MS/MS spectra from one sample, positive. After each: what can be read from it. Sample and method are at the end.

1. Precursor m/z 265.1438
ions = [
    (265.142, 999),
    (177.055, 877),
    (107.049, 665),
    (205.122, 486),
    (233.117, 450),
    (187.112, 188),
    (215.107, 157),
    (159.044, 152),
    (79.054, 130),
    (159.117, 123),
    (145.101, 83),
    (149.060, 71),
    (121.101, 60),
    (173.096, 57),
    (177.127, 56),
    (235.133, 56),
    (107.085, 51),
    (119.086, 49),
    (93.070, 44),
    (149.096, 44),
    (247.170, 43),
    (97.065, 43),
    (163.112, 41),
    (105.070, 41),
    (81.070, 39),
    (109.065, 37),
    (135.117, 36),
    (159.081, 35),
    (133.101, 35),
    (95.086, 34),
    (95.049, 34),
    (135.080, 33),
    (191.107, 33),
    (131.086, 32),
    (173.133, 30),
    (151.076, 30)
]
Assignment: Composition C15H21O4+; not identified further. (p = 1.00). tR 594 s.
Peak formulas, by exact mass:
265.142 precursor
235.133 C14H19O3+ (loss of CH2O)
233.117 C14H17O3+ (loss of CH4O)
215.107 C14H15O2+ (loss of CH6O2)
205.122 C13H17O2+ (loss of C2H4O2)
187.112 C13H15O+ (loss of C2H6O3)
177.127 C12H17O+ (loss of C3H4O3)
177.055 C10H9O3+ (loss of C5H12O)
173.096 C12H13O+ (loss of C3H8O3)
163.112 C11H15O+ (loss of C4H6O3)
159.117 C12H15+ (loss of C3H6O4)
159.081 C11H11O+ (loss of C4H10O3)
149.060 C9H9O2+ (loss of C6H12O2)
135.117 C10H15+ (loss of C5H6O4)
119.086 C9H11+ (loss of C6H10O4)
109.065 C7H9O+ (loss of C8H12O3)
107.085 C8H11+ (loss of C7H10O4)
107.049 C7H7O+ (loss of C8H14O3)
105.070 C8H9+ (loss of C7H12O4)
97.065 C6H9O+ (loss of C9H12O3)
93.070 C7H9+ (loss of C8H12O4)
81.070 C6H9+ (loss of C9H12O4)
79.054 C6H7+ (loss of C9H14O4)

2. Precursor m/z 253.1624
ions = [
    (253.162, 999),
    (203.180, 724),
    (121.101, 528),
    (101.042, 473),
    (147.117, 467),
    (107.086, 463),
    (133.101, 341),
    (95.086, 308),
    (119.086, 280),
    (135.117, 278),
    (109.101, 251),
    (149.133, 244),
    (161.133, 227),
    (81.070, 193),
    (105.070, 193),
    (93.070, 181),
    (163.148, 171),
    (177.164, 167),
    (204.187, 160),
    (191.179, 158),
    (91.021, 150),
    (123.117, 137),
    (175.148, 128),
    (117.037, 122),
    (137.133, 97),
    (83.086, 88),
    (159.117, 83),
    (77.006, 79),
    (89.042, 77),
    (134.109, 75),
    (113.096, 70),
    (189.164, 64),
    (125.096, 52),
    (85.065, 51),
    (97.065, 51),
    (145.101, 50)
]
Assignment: Tentative composition C15H25OS+. (p = 0.75). tR 587 s.
Peak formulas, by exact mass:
253.162 precursor
204.187 C15H24+•
203.180 C15H23+ (loss of H2OS)
191.179 C14H23+ (loss of CH2OS)
189.164 C14H21+ (loss of CH4OS)
177.164 C13H21+ (loss of C2H4OS)
175.148 C13H19+ (loss of C2H6OS)
163.148 C12H19+ (loss of C3H6OS)
161.133 C12H17+ (loss of C3H8OS)
159.117 C12H15+ (loss of C3H10OS)
149.133 C11H17+ (loss of C4H8OS)
147.117 C11H15+ (loss of C4H10OS)
137.133 C10H17+ (loss of C5H8OS)
135.117 C10H15+ (loss of C5H10OS)
134.109 C10H14+•
125.096 C8H13O+ (loss of C7H12S)
123.117 C9H15+ (loss of C6H10OS)
119.086 C9H11+ (loss of C6H14OS)
117.037 C5H9OS+ (loss of C10H16)
113.096 C7H13O+ (loss of C8H12S)
109.101 C8H13+ (loss of C7H12OS)
107.086 C8H11+ (loss of C7H14OS)
105.070 C8H9+ (loss of C7H16OS)
101.042 C5H9S+ (loss of C10H16O)
97.065 C6H9O+ (loss of C9H16S)
95.086 C7H11+ (loss of C8H14OS)
93.070 C7H9+ (loss of C8H16OS)
91.021 C3H7OS+ (loss of C12H18)
89.042 C4H9S+ (loss of C11H16O)
85.065 C5H9O+ (loss of C10H16S)
83.086 C6H11+ (loss of C9H14OS)
81.070 C6H9+ (loss of C9H16OS)
77.006 C2H5OS+ (loss of C13H20)

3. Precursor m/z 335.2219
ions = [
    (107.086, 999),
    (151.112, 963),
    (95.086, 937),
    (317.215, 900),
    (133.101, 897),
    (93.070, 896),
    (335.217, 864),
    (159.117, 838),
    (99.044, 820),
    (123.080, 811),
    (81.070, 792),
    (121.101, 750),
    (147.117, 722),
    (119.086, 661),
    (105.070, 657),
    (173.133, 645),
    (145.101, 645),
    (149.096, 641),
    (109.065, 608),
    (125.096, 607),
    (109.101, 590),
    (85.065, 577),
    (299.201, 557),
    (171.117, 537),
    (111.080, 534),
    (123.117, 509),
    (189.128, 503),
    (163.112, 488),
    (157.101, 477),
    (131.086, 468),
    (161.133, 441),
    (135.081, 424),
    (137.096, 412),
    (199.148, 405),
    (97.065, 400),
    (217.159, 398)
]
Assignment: Composition C20H31O4+; not identified further. (p = 1.00). tR 604 s.
Peak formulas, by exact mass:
299.201 C20H27O2+ (loss of 2 H2O)
217.159 C15H21O+ (loss of C5H10O3)
199.148 C15H19+ (loss of C5H12O4)
189.128 C13H17O+ (loss of C7H14O3)
173.133 C13H17+ (loss of C7H14O4)
171.117 C13H15+ (loss of C7H16O4)
163.112 C11H15O+ (loss of C9H16O3)
161.133 C12H17+ (loss of C8H14O4)
159.117 C12H15+ (loss of C8H16O4)
157.101 C12H13+ (loss of C8H18O4)
151.112 C10H15O+ (loss of C10H16O3)
147.117 C11H15+ (loss of C9H16O4)
137.096 C9H13O+ (loss of C11H18O3)
131.086 C10H11+
125.096 C8H13O+
123.117 C9H15+
119.086 C9H11+
111.080 C7H11O+
109.101 C8H13+
109.065 C7H9O+
107.086 C8H11+
105.070 C8H9+
99.044 C5H7O2+
97.065 C6H9O+
95.086 C7H11+
93.070 C7H9+
85.065 C5H9O+
81.070 C6H9+

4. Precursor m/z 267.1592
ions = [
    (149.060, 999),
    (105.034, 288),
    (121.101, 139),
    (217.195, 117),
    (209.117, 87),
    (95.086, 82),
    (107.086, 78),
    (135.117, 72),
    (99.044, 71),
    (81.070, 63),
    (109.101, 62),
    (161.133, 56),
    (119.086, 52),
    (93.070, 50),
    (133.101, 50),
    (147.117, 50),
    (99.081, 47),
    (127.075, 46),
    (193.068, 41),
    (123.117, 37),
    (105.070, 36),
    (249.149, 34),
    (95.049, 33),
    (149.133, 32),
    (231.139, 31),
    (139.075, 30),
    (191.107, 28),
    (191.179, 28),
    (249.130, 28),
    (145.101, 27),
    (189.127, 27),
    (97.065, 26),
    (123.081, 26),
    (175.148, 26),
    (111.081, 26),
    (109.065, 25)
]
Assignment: Composition C15H23O4+; not identified further. Likely class: Benzene and substituted derivatives. (p = 1.00). tR 605 s.
Peak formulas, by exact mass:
209.117 C12H17O3+ (loss of C3H6O)
161.133 C12H17+ (loss of C3H6O4)
149.060 C9H9O2+ (loss of C6H14O2)
147.117 C11H15+ (loss of C4H8O4)
135.117 C10H15+ (loss of C5H8O4)
127.075 C7H11O2+ (loss of C8H12O2)
119.086 C9H11+ (loss of C6H12O4)
109.101 C8H13+ (loss of C7H10O4)
107.086 C8H11+ (loss of C7H12O4)
105.034 C7H5O+ (loss of C8H18O3)
99.081 C6H11O+ (loss of C9H12O3)
99.044 C5H7O2+ (loss of C10H16O2)
95.086 C7H11+ (loss of C8H12O4)
93.070 C7H9+ (loss of C8H14O4)
81.070 C6H9+ (loss of C9H14O4)

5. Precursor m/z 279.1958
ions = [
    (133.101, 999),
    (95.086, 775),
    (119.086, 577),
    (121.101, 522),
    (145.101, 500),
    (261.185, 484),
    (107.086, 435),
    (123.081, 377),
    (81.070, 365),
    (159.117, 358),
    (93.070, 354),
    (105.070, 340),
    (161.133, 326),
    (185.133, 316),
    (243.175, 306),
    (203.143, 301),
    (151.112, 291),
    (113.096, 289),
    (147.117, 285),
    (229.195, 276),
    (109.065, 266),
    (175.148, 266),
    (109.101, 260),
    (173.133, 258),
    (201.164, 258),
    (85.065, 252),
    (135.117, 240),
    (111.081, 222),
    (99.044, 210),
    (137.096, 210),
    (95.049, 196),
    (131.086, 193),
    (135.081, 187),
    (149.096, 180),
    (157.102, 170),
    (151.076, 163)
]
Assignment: Composition C17H27O3+; not identified further. (p = 1.00). tR 594 s.
Peak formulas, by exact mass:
261.185 C17H25O2+ (loss of H2O)
243.175 C17H23O+ (loss of 2 H2O)
203.143 C14H19O+ (loss of C3H8O2)
201.164 C15H21+ (loss of C2H6O3)
185.133 C14H17+ (loss of C3H10O3)
175.148 C13H19+ (loss of C4H8O3)
173.133 C13H17+ (loss of C4H10O3)
161.133 C12H17+ (loss of C5H10O3)
159.117 C12H15+ (loss of C5H12O3)
151.112 C10H15O+ (loss of C7H12O2)
151.076 C9H11O2+ (loss of C8H16O)
147.117 C11H15+ (loss of C6H12O3)
137.096 C9H13O+ (loss of C8H14O2)
135.117 C10H15+ (loss of C7H12O3)
131.086 C10H11+ (loss of C7H16O3)
119.086 C9H11+ (loss of C8H16O3)
113.096 C7H13O+ (loss of C10H14O2)
111.081 C7H11O+ (loss of C10H16O2)
109.101 C8H13+ (loss of C9H14O3)
109.065 C7H9O+ (loss of C10H18O2)
107.086 C8H11+ (loss of C9H16O3)
105.070 C8H9+ (loss of C9H18O3)
99.044 C5H7O2+ (loss of C12H20O)
95.086 C7H11+ (loss of C10H16O3)
95.049 C6H7O+ (loss of C11H20O2)
93.070 C7H9+ (loss of C10H18O3)
85.065 C5H9O+ (loss of C12H18O2)
81.070 C6H9+ (loss of C11H18O3)

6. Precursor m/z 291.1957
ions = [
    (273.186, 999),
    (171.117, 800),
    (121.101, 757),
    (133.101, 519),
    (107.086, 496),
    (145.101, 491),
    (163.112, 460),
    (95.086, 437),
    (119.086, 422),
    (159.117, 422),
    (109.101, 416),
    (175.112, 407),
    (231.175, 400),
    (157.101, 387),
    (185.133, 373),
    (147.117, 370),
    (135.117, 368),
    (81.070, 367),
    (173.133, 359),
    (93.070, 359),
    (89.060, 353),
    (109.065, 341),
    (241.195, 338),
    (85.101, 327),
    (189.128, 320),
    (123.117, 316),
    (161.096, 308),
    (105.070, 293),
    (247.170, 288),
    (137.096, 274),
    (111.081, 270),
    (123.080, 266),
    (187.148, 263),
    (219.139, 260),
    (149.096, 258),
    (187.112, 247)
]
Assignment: Composition C18H27O3+; not identified further. (p = 0.99). tR 611 s.
Peak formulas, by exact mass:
273.186 C18H25O2+ (loss of H2O)
247.170 C16H23O2+ (loss of C2H4O)
231.175 C16H23O+ (loss of C2H4O2)
219.139 C14H19O2+ (loss of C4H8O)
189.128 C13H17O+ (loss of C5H10O2)
187.148 C14H19+ (loss of C4H8O3)
187.112 C13H15O+ (loss of C5H12O2)
185.133 C14H17+ (loss of C4H10O3)
175.112 C12H15O+ (loss of C6H12O2)
173.133 C13H17+ (loss of C5H10O3)
171.117 C13H15+ (loss of C5H12O3)
163.112 C11H15O+ (loss of C7H12O2)
161.096 C11H13O+ (loss of C7H14O2)
159.117 C12H15+ (loss of C6H12O3)
157.101 C12H13+ (loss of C6H14O3)
147.117 C11H15+ (loss of C7H12O3)
137.096 C9H13O+ (loss of C9H14O2)
135.117 C10H15+ (loss of C8H12O3)
123.117 C9H15+ (loss of C9H12O3)
119.086 C9H11+ (loss of C9H16O3)
111.081 C7H11O+ (loss of C11H16O2)
109.101 C8H13+ (loss of C10H14O3)
109.065 C7H9O+ (loss of C11H18O2)
107.086 C8H11+ (loss of C10H16O3)
105.070 C8H9+ (loss of C10H18O3)
95.086 C7H11+ (loss of C11H16O3)
93.070 C7H9+ (loss of C11H18O3)
85.101 C6H13+
81.070 C6H9+

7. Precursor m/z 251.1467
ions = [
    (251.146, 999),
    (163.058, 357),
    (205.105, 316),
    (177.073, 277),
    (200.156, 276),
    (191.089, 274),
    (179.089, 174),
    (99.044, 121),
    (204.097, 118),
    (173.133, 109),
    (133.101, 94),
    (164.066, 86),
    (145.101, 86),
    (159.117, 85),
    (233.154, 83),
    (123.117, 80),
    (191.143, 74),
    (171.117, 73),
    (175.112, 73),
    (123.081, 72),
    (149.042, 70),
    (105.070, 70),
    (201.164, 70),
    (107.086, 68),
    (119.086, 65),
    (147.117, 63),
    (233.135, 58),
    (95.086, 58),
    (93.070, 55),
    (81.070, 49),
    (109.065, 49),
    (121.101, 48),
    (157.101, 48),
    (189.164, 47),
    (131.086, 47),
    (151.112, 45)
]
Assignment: Tentative composition C15H23OS+. (p = 0.76). tR 593 s.
Peak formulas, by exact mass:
251.146 precursor
233.135 C15H21S+ (loss of H2O)
205.105 C13H17S+ (loss of C2H6O)
204.097 C13H16S+•
201.164 C15H21+ (loss of H2OS)
200.156 C15H20+•
191.143 C13H19O+ (loss of C2H4S)
191.089 C12H15S+ (loss of C3H8O)
189.164 C14H21+ (loss of CH2OS)
179.089 C11H15S+ (loss of C4H8O)
177.073 C11H13S+ (loss of C4H10O)
175.112 C12H15O+ (loss of C3H8S)
173.133 C13H17+ (loss of C2H6OS)
171.117 C13H15+ (loss of C2H8OS)
164.066 C10H12S+•
163.058 C10H11S+ (loss of C5H12O)
159.117 C12H15+ (loss of C3H8OS)
157.101 C12H13+ (loss of C3H10OS)
151.112 C10H15O+ (loss of C5H8S)
149.042 C9H9S+ (loss of C6H14O)
147.117 C11H15+ (loss of C4H8OS)
131.086 C10H11+ (loss of C5H12OS)
123.117 C9H15+ (loss of C6H8OS)
119.086 C9H11+ (loss of C6H12OS)
109.065 C7H9O+ (loss of C8H14S)
107.086 C8H11+ (loss of C7H12OS)
105.070 C8H9+ (loss of C7H14OS)
95.086 C7H11+ (loss of C8H12OS)
93.070 C7H9+ (loss of C8H14OS)
81.070 C6H9+ (loss of C9H14OS)

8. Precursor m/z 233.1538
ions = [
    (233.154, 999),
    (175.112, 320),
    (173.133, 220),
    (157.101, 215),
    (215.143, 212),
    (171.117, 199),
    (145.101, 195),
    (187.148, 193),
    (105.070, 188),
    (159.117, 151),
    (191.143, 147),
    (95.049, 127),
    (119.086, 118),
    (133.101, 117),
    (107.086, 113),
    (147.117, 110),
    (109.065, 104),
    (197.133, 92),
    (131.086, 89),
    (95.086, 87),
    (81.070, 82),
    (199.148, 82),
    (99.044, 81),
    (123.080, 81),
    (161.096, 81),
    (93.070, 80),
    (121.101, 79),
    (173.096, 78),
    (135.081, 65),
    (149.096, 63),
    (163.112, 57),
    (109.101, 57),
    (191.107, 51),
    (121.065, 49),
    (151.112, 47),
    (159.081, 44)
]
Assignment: Composition C15H21O2+; not identified further. (p = 1.00). tR 591 s.
Peak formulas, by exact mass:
233.154 precursor
215.143 C15H19O+ (loss of H2O)
197.133 C15H17+ (loss of 2 H2O)
191.143 C13H19O+ (loss of C2H2O)
191.107 C12H15O2+ (loss of C3H6)
187.148 C14H19+ (loss of CH2O2)
175.112 C12H15O+ (loss of C3H6O)
173.133 C13H17+ (loss of C2H4O2)
173.096 C12H13O+ (loss of C3H8O)
171.117 C13H15+ (loss of C2H6O2)
163.112 C11H15O+ (loss of C4H6O)
161.096 C11H13O+ (loss of C4H8O)
159.117 C12H15+ (loss of C3H6O2)
159.081 C11H11O+ (loss of C4H10O)
157.101 C12H13+ (loss of C3H8O2)
151.112 C10H15O+ (loss of C5H6O)
147.117 C11H15+ (loss of C4H6O2)
131.086 C10H11+ (loss of C5H10O2)
121.065 C8H9O+ (loss of C7H12O)
119.086 C9H11+ (loss of C6H10O2)
109.101 C8H13+ (loss of C7H8O2)
109.065 C7H9O+ (loss of C8H12O)
107.086 C8H11+ (loss of C7H10O2)
105.070 C8H9+ (loss of C7H12O2)
99.044 C5H7O2+ (loss of C10H14)
95.086 C7H11+ (loss of C8H10O2)
95.049 C6H7O+ (loss of C9H14O)
93.070 C7H9+ (loss of C8H12O2)
81.070 C6H9+ (loss of C9H12O2)

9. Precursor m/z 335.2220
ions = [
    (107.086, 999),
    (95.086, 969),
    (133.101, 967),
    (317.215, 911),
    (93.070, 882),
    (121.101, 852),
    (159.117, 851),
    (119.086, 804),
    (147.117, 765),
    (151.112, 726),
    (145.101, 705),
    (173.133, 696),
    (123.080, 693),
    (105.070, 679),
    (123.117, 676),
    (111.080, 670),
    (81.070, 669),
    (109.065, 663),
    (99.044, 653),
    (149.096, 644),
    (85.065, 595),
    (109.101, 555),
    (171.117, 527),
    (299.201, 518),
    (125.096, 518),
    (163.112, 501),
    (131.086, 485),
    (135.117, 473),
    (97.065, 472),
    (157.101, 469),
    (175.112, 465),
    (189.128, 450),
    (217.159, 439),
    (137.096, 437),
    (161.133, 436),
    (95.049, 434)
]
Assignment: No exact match. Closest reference: 7-ethenyl-1,4a,7-trimethyl-6-oxo-2,3,4,8,8a,9,10,10a-octahydrophenanthrene-1-carboxylic acid, C=CC1(C)CC2CCC3C(C)(C(=O)O)CCCC3(C)C2=CC1=O ([M+H]+ 317.2111), shifted by +18.0106 (+H2O). Ion formula C20H31O4+. The link is tentative. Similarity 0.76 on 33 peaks. tR 610 s.
Peak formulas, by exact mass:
217.159 C15H21O+ (loss of C5H10O3)
189.128 C13H17O+ (loss of C7H14O3)
175.112 C12H15O+ (loss of C8H16O3)
173.133 C13H17+ (loss of C7H14O4)
171.117 C13H15+ (loss of C7H16O4)
163.112 C11H15O+ (loss of C9H16O3)
161.133 C12H17+ (loss of C8H14O4)
159.117 C12H15+ (loss of C8H16O4)
157.101 C12H13+ (loss of C8H18O4)
151.112 C10H15O+ (loss of C10H16O3)
147.117 C11H15+ (loss of C9H16O4)
137.096 C9H13O+ (loss of C11H18O3)
135.117 C10H15+
131.086 C10H11+
125.096 C8H13O+
123.117 C9H15+
119.086 C9H11+
111.080 C7H11O+
109.101 C8H13+
109.065 C7H9O+
107.086 C8H11+
105.070 C8H9+
97.065 C6H9O+
95.086 C7H11+
93.070 C7H9+
85.065 C5H9O+
81.070 C6H9+

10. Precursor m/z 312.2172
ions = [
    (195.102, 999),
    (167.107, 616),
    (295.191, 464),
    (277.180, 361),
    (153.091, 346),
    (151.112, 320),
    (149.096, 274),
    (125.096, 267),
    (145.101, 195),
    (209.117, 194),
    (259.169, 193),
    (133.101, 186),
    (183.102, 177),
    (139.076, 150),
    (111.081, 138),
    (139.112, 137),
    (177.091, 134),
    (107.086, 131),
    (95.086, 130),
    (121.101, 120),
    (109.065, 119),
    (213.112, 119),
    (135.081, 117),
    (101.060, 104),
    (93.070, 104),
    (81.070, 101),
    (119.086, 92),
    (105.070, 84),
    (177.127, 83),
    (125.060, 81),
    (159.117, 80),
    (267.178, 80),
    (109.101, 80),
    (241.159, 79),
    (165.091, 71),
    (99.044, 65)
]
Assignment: C17H30NO4+; most likely C17H26O4 as [M+NH4]+. No structure assigned. (p = 0.94). tR 589 s.
Candidates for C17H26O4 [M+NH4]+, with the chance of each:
CC=C(C)C1CC=C(C)C(O)CC(=O)CCC(C)C(=O)O1 0.06
CC(C)CC12CCC3C(C)CCC4CC(=O)OC(O1)C43O2 0.04
not listed 0.90
Peak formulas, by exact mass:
295.191 C17H27O4+ (loss of NH3)
277.180 C17H25O3+ (loss of H2O + NH3)
259.169 C17H23O2+ (loss of 2 H2O + NH3)
241.159 C17H21O+ (loss of H9NO3)
213.112 C11H17O4+ (loss of C6H13N)
209.117 C12H17O3+ (loss of C5H13NO)
195.102 C11H15O3+ (loss of C6H15NO)
183.102 C10H15O3+ (loss of C7H15NO)
177.127 C12H17O+ (loss of C5H13NO3)
167.107 C10H15O2+ (loss of C7H15NO2)
165.091 C10H13O2+ (loss of C7H17NO2)
159.117 C12H15+ (loss of C5H15NO4)
153.091 C9H13O2+ (loss of C8H17NO2)
151.112 C10H15O+ (loss of C7H15NO3)
139.112 C9H15O+ (loss of C8H15NO3)
139.076 C8H11O2+ (loss of C9H19NO2)
125.096 C8H13O+ (loss of C9H17NO3)
125.060 C7H9O2+ (loss of C10H21NO2)
119.086 C9H11+ (loss of C8H19NO4)
111.081 C7H11O+
109.101 C8H13+
109.065 C7H9O+
107.086 C8H11+
105.070 C8H9+
101.060 C5H9O2+
99.044 C5H7O2+
95.086 C7H11+
93.070 C7H9+
81.070 C6H9+

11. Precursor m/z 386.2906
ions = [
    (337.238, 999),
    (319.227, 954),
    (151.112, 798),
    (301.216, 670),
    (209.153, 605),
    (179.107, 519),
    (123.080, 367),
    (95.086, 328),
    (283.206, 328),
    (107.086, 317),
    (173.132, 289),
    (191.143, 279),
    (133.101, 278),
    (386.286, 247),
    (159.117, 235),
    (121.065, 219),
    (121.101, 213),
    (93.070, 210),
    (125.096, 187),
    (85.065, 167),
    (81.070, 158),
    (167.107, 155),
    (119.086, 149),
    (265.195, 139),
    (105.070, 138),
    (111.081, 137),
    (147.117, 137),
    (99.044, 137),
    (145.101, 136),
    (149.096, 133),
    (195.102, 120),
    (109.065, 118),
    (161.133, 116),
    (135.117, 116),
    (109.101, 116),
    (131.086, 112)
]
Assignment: C21H40NO5+; most likely C21H36O5 as [M+NH4]+. No structure assigned. (p = 0.98). tR 593 s.
Peak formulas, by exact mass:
337.238 C20H33O4+ (loss of CH7NO)
319.227 C20H31O3+ (loss of CH9NO2)
301.216 C20H29O2+ (loss of CH11NO3)
283.206 C20H27O+ (loss of CH13NO4)
209.153 C13H21O2+ (loss of C8H19NO3)
195.102 C11H15O3+ (loss of C10H25NO2)
191.143 C13H19O+ (loss of C8H21NO4)
179.107 C11H15O2+
173.132 C13H17+
167.107 C10H15O2+
161.133 C12H17+
159.117 C12H15+
151.112 C10H15O+
147.117 C11H15+
135.117 C10H15+
131.086 C10H11+
125.096 C8H13O+
121.065 C8H9O+
119.086 C9H11+
111.081 C7H11O+
109.101 C8H13+
109.065 C7H9O+
107.086 C8H11+
105.070 C8H9+
99.044 C5H7O2+
95.086 C7H11+
93.070 C7H9+
85.065 C5H9O+
81.070 C6H9+

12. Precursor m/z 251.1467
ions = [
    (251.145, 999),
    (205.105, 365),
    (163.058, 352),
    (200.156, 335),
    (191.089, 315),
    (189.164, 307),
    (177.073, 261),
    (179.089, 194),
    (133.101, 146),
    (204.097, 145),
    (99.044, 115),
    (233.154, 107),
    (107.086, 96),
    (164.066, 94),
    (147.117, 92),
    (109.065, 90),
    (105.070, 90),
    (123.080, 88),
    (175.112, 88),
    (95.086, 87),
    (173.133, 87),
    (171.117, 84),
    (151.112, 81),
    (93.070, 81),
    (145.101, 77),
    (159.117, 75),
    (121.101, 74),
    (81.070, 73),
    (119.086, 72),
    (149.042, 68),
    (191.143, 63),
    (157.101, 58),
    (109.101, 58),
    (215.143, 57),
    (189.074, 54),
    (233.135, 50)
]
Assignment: Tentative composition C15H23OS+. (p = 0.76). tR 600 s.
Peak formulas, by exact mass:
251.145 precursor
215.143 C15H19O+ (loss of H4S)
205.105 C13H17S+ (loss of C2H6O)
204.097 C13H16S+•
200.156 C15H20+•
191.143 C13H19O+ (loss of C2H4S)
191.089 C12H15S+ (loss of C3H8O)
189.164 C14H21+ (loss of CH2OS)
189.074 C12H13S+ (loss of C3H10O)
179.089 C11H15S+ (loss of C4H8O)
177.073 C11H13S+ (loss of C4H10O)
175.112 C12H15O+ (loss of C3H8S)
173.133 C13H17+ (loss of C2H6OS)
171.117 C13H15+ (loss of C2H8OS)
164.066 C10H12S+•
163.058 C10H11S+ (loss of C5H12O)
159.117 C12H15+ (loss of C3H8OS)
157.101 C12H13+ (loss of C3H10OS)
151.112 C10H15O+ (loss of C5H8S)
149.042 C9H9S+ (loss of C6H14O)
147.117 C11H15+ (loss of C4H8OS)
119.086 C9H11+ (loss of C6H12OS)
109.101 C8H13+ (loss of C7H10OS)
109.065 C7H9O+ (loss of C8H14S)
107.086 C8H11+ (loss of C7H12OS)
105.070 C8H9+ (loss of C7H14OS)
95.086 C7H11+ (loss of C8H12OS)
93.070 C7H9+ (loss of C8H14OS)
81.070 C6H9+ (loss of C9H14OS)

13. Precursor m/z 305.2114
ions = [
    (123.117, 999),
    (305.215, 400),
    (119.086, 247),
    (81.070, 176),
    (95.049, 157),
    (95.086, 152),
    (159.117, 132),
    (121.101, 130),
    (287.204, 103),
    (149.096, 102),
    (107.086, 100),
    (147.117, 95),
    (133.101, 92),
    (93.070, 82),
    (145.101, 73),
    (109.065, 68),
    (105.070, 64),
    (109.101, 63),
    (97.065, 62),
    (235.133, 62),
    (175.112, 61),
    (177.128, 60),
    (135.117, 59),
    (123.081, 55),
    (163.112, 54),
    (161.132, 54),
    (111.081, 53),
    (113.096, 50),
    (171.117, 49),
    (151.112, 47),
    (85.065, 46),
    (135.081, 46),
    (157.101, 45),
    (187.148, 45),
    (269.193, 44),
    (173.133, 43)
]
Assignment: Composition C19H29O3+; not identified further. (p = 1.00). tR 607 s.
Peak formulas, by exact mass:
235.133 C14H19O3+ (loss of C5H10)
187.148 C14H19+ (loss of C5H10O3)
177.128 C12H17O+ (loss of C7H12O2)
175.112 C12H15O+ (loss of C7H14O2)
173.133 C13H17+ (loss of C6H12O3)
171.117 C13H15+ (loss of C6H14O3)
163.112 C11H15O+ (loss of C8H14O2)
161.132 C12H17+ (loss of C7H12O3)
159.117 C12H15+ (loss of C7H14O3)
157.101 C12H13+ (loss of C7H16O3)
151.112 C10H15O+ (loss of C9H14O2)
147.117 C11H15+ (loss of C8H14O3)
135.117 C10H15+ (loss of C9H14O3)
123.117 C9H15+ (loss of C10H14O3)
119.086 C9H11+ (loss of C10H18O3)
113.096 C7H13O+ (loss of C12H16O2)
111.081 C7H11O+ (loss of C12H18O2)
109.101 C8H13+ (loss of C11H16O3)
109.065 C7H9O+ (loss of C12H20O2)
107.086 C8H11+ (loss of C11H18O3)
105.070 C8H9+
97.065 C6H9O+
95.086 C7H11+
95.049 C6H7O+
93.070 C7H9+
85.065 C5H9O+
81.070 C6H9+

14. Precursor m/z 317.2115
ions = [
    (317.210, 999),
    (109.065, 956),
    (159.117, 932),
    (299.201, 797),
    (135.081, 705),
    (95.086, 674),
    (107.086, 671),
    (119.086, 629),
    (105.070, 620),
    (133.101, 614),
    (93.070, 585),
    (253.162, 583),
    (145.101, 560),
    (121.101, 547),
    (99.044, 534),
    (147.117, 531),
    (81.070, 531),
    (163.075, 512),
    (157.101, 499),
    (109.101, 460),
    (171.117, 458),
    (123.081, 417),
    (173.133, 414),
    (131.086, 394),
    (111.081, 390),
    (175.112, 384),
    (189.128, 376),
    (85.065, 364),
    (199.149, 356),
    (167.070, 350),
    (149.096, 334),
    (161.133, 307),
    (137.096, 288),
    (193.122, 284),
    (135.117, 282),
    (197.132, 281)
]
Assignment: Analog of 4-Androsten-11beta-ol-3,17-dione (CC12CC(O)C3C(CCC4=CC(=O)CCC43C)C1CCC2=O); mass difference +14.0157, +CH2. Formula C20H28O3, [M+H]+. The scaffold is a hypothesis. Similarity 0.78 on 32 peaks. Possibly an in-source product of scan 9. tR 609 s.
Peak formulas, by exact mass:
317.210 precursor
199.149 C15H19+ (loss of C5H10O3)
197.132 C15H17+ (loss of C5H12O3)
189.128 C13H17O+ (loss of C7H12O2)
175.112 C12H15O+ (loss of C8H14O2)
173.133 C13H17+ (loss of C7H12O3)
171.117 C13H15+ (loss of C7H14O3)
161.133 C12H17+ (loss of C8H12O3)
159.117 C12H15+ (loss of C8H14O3)
157.101 C12H13+ (loss of C8H16O3)
147.117 C11H15+ (loss of C9H14O3)
137.096 C9H13O+ (loss of C11H16O2)
135.117 C10H15+ (loss of C10H14O3)
131.086 C10H11+ (loss of C10H18O3)
119.086 C9H11+ (loss of C11H18O3)
111.081 C7H11O+
109.101 C8H13+
109.065 C7H9O+
107.086 C8H11+
105.070 C8H9+
95.086 C7H11+
93.070 C7H9+
81.070 C6H9+

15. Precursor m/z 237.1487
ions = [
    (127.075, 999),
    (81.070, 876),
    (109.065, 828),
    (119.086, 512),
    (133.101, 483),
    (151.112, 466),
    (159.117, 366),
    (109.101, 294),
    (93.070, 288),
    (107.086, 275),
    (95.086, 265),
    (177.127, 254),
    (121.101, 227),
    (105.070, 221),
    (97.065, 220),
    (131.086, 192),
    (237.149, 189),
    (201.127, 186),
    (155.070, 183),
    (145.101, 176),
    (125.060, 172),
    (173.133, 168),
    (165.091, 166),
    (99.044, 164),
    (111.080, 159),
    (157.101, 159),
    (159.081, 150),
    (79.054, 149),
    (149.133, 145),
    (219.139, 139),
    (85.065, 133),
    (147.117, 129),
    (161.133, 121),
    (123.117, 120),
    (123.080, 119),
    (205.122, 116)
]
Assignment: Composition C14H21O3+; not identified further. (p = 1.00). tR 592 s.
Peak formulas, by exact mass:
237.149 precursor
219.139 C14H19O2+ (loss of H2O)
205.122 C13H17O2+ (loss of CH4O)
201.127 C14H17O+ (loss of 2 H2O)
177.127 C12H17O+ (loss of C2H4O2)
173.133 C13H17+ (loss of CH2O2 + H2O)
165.091 C10H13O2+ (loss of C4H8O)
161.133 C12H17+ (loss of C2H4O3)
159.117 C12H15+ (loss of C2H6O3)
159.081 C11H11O+ (loss of C3H10O2)
157.101 C12H13+ (loss of C2H8O3)
155.070 C8H11O3+ (loss of C6H10)
151.112 C10H15O+ (loss of C4H6O2)
149.133 C11H17+ (loss of C3H4O3)
147.117 C11H15+ (loss of C3H6O3)
131.086 C10H11+ (loss of C4H10O3)
127.075 C7H11O2+ (loss of C7H10O)
125.060 C7H9O2+ (loss of C7H12O)
123.117 C9H15+ (loss of C5H6O3)
119.086 C9H11+ (loss of C5H10O3)
111.080 C7H11O+ (loss of C7H10O2)
109.101 C8H13+ (loss of C6H8O3)
109.065 C7H9O+ (loss of C7H12O2)
107.086 C8H11+ (loss of C6H10O3)
105.070 C8H9+ (loss of C6H12O3)
99.044 C5H7O2+ (loss of C9H14O)
97.065 C6H9O+ (loss of C8H12O2)
95.086 C7H11+ (loss of C7H10O3)
93.070 C7H9+ (loss of C7H12O3)
85.065 C5H9O+ (loss of C9H12O2)
81.070 C6H9+ (loss of C8H12O3)
79.054 C6H7+ (loss of C8H14O3)

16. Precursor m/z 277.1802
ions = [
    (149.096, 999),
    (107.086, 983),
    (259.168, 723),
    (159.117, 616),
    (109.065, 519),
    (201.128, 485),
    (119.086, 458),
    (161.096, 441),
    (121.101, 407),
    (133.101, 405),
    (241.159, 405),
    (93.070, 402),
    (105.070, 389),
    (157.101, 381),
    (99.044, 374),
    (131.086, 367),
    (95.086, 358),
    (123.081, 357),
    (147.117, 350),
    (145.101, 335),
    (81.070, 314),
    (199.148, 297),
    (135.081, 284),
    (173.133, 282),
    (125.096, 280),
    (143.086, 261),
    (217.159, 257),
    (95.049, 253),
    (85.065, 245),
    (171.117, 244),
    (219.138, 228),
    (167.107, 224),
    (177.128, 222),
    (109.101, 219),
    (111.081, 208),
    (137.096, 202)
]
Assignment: Composition C17H25O3+; not identified further. (p = 1.00). tR 588 s.
Peak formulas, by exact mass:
241.159 C17H21O+ (loss of 2 H2O)
219.138 C14H19O2+ (loss of C3H6O)
217.159 C15H21O+ (loss of C2H4O2)
201.128 C14H17O+ (loss of C3H8O2)
199.148 C15H19+ (loss of C2H6O3)
177.128 C12H17O+ (loss of C5H8O2)
173.133 C13H17+ (loss of C4H8O3)
171.117 C13H15+ (loss of C4H10O3)
167.107 C10H15O2+ (loss of C7H10O)
161.096 C11H13O+ (loss of C6H12O2)
159.117 C12H15+ (loss of C5H10O3)
157.101 C12H13+ (loss of C5H12O3)
147.117 C11H15+ (loss of C6H10O3)
143.086 C11H11+ (loss of C6H14O3)
137.096 C9H13O+ (loss of C8H12O2)
131.086 C10H11+ (loss of C7H14O3)
125.096 C8H13O+ (loss of C9H12O2)
119.086 C9H11+ (loss of C8H14O3)
111.081 C7H11O+ (loss of C10H14O2)
109.101 C8H13+ (loss of C9H12O3)
109.065 C7H9O+ (loss of C10H16O2)
107.086 C8H11+ (loss of C9H14O3)
105.070 C8H9+ (loss of C9H16O3)
99.044 C5H7O2+ (loss of C12H18O)
95.086 C7H11+ (loss of C10H14O3)
95.049 C6H7O+ (loss of C11H18O2)
93.070 C7H9+ (loss of C10H16O3)
85.065 C5H9O+ (loss of C12H16O2)
81.070 C6H9+ (loss of C11H16O3)

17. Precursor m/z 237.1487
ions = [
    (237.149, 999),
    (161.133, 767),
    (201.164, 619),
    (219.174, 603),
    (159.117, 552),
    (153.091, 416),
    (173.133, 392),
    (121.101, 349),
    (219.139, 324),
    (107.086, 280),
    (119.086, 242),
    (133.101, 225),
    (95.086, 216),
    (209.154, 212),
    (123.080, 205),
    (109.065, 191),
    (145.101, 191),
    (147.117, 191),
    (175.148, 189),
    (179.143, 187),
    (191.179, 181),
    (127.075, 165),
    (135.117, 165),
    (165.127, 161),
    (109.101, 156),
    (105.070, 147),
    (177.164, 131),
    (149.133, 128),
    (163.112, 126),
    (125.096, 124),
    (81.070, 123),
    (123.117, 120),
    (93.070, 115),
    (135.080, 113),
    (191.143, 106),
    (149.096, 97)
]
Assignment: Composition C14H21O3+; not identified further. (p = 1.00). tR 603 s.
Peak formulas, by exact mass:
237.149 precursor
219.139 C14H19O2+ (loss of H2O)
209.154 C13H21O2+ (loss of CO)
191.143 C13H19O+ (loss of CH2O2)
179.143 C12H19O+ (loss of C2H2O2)
175.148 C13H19+ (loss of CH2O3)
173.133 C13H17+ (loss of CH2O2 + H2O)
165.127 C11H17O+ (loss of C3H4O2)
163.112 C11H15O+ (loss of C3H6O2)
161.133 C12H17+ (loss of C2H4O3)
159.117 C12H15+ (loss of C2H6O3)
153.091 C9H13O2+ (loss of C5H8O)
149.133 C11H17+ (loss of C3H4O3)
147.117 C11H15+ (loss of C3H6O3)
135.117 C10H15+ (loss of C4H6O3)
127.075 C7H11O2+ (loss of C7H10O)
125.096 C8H13O+ (loss of C6H8O2)
123.117 C9H15+ (loss of C5H6O3)
119.086 C9H11+ (loss of C5H10O3)
109.101 C8H13+ (loss of C6H8O3)
109.065 C7H9O+ (loss of C7H12O2)
107.086 C8H11+ (loss of C6H10O3)
105.070 C8H9+ (loss of C6H12O3)
95.086 C7H11+ (loss of C7H10O3)
93.070 C7H9+ (loss of C7H12O3)
81.070 C6H9+ (loss of C8H12O3)

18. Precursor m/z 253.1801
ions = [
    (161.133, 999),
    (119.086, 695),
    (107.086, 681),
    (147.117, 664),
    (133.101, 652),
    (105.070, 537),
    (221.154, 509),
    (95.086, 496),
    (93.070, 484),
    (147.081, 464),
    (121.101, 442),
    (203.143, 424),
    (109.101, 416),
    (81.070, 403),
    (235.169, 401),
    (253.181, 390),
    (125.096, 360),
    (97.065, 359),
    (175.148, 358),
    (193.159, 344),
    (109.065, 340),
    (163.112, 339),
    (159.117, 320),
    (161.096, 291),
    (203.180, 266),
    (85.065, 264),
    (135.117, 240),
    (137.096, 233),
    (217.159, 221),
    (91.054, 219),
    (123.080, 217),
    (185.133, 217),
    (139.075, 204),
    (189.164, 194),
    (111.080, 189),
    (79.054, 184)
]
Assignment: Composition C15H25O3+; not identified further. (p = 1.00). tR 618 s.
Peak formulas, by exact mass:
253.181 precursor
235.169 C15H23O2+ (loss of H2O)
221.154 C14H21O2+ (loss of CH4O)
217.159 C15H21O+ (loss of 2 H2O)
203.143 C14H19O+ (loss of CH6O2)
193.159 C13H21O+ (loss of C2H4O2)
189.164 C14H21+ (loss of CH2O2 + H2O)
185.133 C14H17+ (loss of CH8O3)
175.148 C13H19+ (loss of C2H6O3)
163.112 C11H15O+ (loss of C4H10O2)
161.133 C12H17+ (loss of C3H8O3)
159.117 C12H15+ (loss of C3H10O3)
147.117 C11H15+ (loss of C4H10O3)
139.075 C8H11O2+ (loss of C7H14O)
137.096 C9H13O+ (loss of C6H12O2)
135.117 C10H15+ (loss of C5H10O3)
125.096 C8H13O+ (loss of C7H12O2)
119.086 C9H11+ (loss of C6H14O3)
111.080 C7H11O+ (loss of C8H14O2)
109.101 C8H13+ (loss of C7H12O3)
109.065 C7H9O+ (loss of C8H16O2)
107.086 C8H11+ (loss of C7H14O3)
105.070 C8H9+ (loss of C7H16O3)
97.065 C6H9O+ (loss of C9H16O2)
95.086 C7H11+ (loss of C8H14O3)
93.070 C7H9+ (loss of C8H16O3)
91.054 C7H7+ (loss of C8H18O3)
85.065 C5H9O+ (loss of C10H16O2)
81.070 C6H9+ (loss of C9H16O3)
79.054 C6H7+ (loss of C9H18O3)

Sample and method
Source given for the study: environmental samples
Acquired on: Q Exactive
Study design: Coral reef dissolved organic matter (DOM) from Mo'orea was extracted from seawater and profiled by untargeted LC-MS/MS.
Method: Q Exactive LC-MS/MS, PPL extract
Setting: coral reef, Mo'orea
Material: seawater DOM (PPL extract)
Dataset: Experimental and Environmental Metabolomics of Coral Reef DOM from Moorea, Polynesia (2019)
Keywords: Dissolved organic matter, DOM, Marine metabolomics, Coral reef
